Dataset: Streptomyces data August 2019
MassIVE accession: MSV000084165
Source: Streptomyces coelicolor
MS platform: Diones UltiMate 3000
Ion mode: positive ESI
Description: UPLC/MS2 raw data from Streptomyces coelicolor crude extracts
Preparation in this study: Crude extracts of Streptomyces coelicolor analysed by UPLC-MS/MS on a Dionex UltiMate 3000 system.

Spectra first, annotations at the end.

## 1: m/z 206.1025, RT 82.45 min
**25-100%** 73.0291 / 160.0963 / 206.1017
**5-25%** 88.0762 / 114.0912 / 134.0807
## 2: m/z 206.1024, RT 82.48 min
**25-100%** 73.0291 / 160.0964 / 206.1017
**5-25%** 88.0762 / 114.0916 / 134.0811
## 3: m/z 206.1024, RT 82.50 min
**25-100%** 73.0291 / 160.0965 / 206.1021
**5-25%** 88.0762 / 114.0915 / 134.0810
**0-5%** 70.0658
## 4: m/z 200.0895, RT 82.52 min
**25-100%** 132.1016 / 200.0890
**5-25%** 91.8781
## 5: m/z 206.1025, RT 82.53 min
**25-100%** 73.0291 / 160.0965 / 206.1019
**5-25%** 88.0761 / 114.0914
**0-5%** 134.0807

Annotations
1 (206.1025): Ion C8H16NO5+, likely [M+H]+ of C8H15NO5; structure open. Likely class: Carboxylic acids and derivatives.
Candidates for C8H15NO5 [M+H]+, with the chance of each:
O=COCCN(CCO)CCOC=O (in silico) 12%
not listed 88%
Annotated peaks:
73.0291 C3H5O2+ (loss of C5H11NO3)
88.0762 C4H10NO+ (loss of C4H6O4)
114.0912 C6H12NO+ (loss of C2H4O4)
134.0807 C5H12NO3+ (loss of C3H4O2)
160.0963 C7H14NO3+ (loss of CH2O2)
206.1017 precursor
2 (206.1024): Ion C8H16NO5+, likely [M+H]+ of C8H15NO5; structure open. Likely class: Carboxylic acids and derivatives. Confidence 0.89.
Candidates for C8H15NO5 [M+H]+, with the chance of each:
O=COCCN(CCO)CCOC=O (in silico) 12%
not listed 88%
Annotated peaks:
73.0291 C3H5O2+ (loss of C5H11NO3)
88.0762 C4H10NO+ (loss of C4H6O4)
114.0916 C6H12NO+ (loss of C2H4O4)
134.0811 C5H12NO3+ (loss of C3H4O2)
160.0964 C7H14NO3+ (loss of CH2O2)
206.1017 precursor
3 (206.1024): Ion C8H16NO5+, likely [M+H]+ of C8H15NO5; structure open. Likely class: Carboxylic acids and derivatives. Confidence 0.89.
Candidates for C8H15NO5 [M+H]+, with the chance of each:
O=COCCN(CCO)CCOC=O (in silico) 12%
not listed 88%
Annotated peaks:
70.0658 C4H8N+ (loss of C4H8O5)
73.0291 C3H5O2+ (loss of C5H11NO3)
88.0762 C4H10NO+ (loss of C4H6O4)
114.0915 C6H12NO+ (loss of C2H4O4)
134.0810 C5H12NO3+ (loss of C3H4O2)
160.0965 C7H14NO3+ (loss of CH2O2)
206.1021 precursor
4 (200.0895): Unassigned.
5 (206.1025): Ion C8H16NO5+, likely [M+H]+ of C8H15NO5; structure open. Likely class: Carboxylic acids and derivatives.
Candidates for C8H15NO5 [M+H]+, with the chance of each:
O=COCCN(CCO)CCOC=O (in silico) 12%
not listed 88%
Annotated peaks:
73.0291 C3H5O2+ (loss of C5H11NO3)
88.0761 C4H10NO+ (loss of C4H6O4)
114.0914 C6H12NO+ (loss of C2H4O4)
134.0807 C5H12NO3+ (loss of C3H4O2)
160.0965 C7H14NO3+ (loss of CH2O2)
206.1019 precursor
